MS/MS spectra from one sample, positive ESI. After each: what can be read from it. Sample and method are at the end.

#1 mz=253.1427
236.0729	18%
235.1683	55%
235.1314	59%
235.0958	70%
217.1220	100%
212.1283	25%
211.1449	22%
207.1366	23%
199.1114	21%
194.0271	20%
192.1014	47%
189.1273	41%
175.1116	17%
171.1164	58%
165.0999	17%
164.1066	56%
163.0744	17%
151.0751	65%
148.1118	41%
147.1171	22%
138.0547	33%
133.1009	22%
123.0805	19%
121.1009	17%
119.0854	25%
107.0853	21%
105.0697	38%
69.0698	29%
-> Ion formula C14H21O4+; adduct and structure open. Retention 216 s.
Fragment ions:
  m/z 69.0698 C5H9+
  m/z 105.0697 C8H9+
  m/z 107.0853 C8H11+
  m/z 119.0854 C9H11+
  m/z 121.1009 C9H13+
  m/z 123.0805 C8H11O+
  m/z 133.1009 C10H13+
  m/z 147.1171 C11H15+
  m/z 151.0751 C9H11O2+
  m/z 163.0744 C10H11O2+
  m/z 171.1164 C13H15+
  m/z 175.1116 C12H15O+
  m/z 189.1273 C13H17O+
  m/z 199.1114 C14H15O+
  m/z 217.1220 C14H17O2+

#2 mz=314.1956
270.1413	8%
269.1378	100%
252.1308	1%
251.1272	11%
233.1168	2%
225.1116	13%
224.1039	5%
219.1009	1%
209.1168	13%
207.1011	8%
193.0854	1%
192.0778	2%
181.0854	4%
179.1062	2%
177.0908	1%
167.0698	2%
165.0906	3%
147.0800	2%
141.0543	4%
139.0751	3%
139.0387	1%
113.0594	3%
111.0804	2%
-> Ion formula C16H28NO5+; adduct and structure open. Retention 216 s.
Fragment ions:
  m/z 209.1168 C12H17O3+
  m/z 225.1116 C12H17O4+
  m/z 251.1272 C14H19O4+
  m/z 269.1378 C14H21O5+

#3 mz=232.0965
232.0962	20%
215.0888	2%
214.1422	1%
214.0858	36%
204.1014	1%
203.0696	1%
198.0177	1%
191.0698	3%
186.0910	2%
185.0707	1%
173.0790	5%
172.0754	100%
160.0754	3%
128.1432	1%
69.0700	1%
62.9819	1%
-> Likely formula C13H13NO3 ([M+H]+, ion C13H14NO3+). Retention 217 s.
Fragment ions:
  m/z 172.0754 C11H10NO+
  m/z 214.0858 C13H12NO2+
  m/z 232.0962 C13H14NO3+ precursor

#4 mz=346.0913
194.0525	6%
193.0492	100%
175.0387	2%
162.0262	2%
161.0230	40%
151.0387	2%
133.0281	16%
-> Ion formula C17H16NO7+; adduct and structure open. Retention 217 s.
Fragment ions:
  m/z 133.0281 C8H5O2+
  m/z 161.0230 C9H5O3+
  m/z 193.0492 C10H9O4+

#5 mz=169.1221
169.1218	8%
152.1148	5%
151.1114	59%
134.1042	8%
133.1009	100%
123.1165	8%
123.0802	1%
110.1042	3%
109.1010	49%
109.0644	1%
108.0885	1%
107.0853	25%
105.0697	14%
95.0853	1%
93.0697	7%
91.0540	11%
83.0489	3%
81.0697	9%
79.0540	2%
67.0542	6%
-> Ion formula C10H17O2+; adduct and structure open. Retention 217 s.
Fragment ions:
  m/z 67.0542 C5H7+
  m/z 81.0697 C6H9+
  m/z 91.0540 C7H7+
  m/z 93.0697 C7H9+
  m/z 105.0697 C8H9+
  m/z 107.0853 C8H11+
  m/z 109.1010 C8H13+
  m/z 123.1165 C9H15+
  m/z 133.1009 C10H13+
  m/z 151.1114 C10H15O+
  m/z 169.1218 C10H17O2+ precursor

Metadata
Species: Alternaria
Instrument: Q Exactive
Study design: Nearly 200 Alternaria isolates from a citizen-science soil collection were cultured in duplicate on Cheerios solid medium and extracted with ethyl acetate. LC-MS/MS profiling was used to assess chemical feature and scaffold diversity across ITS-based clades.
Material: fungal culture extract
Time: 3 weeks
Method: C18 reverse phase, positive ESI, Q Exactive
Extract: ethyl acetate
Title: Chemical and Genetic Fungal Diversity
Tags: LCMS, ALTERNARIA
MassIVE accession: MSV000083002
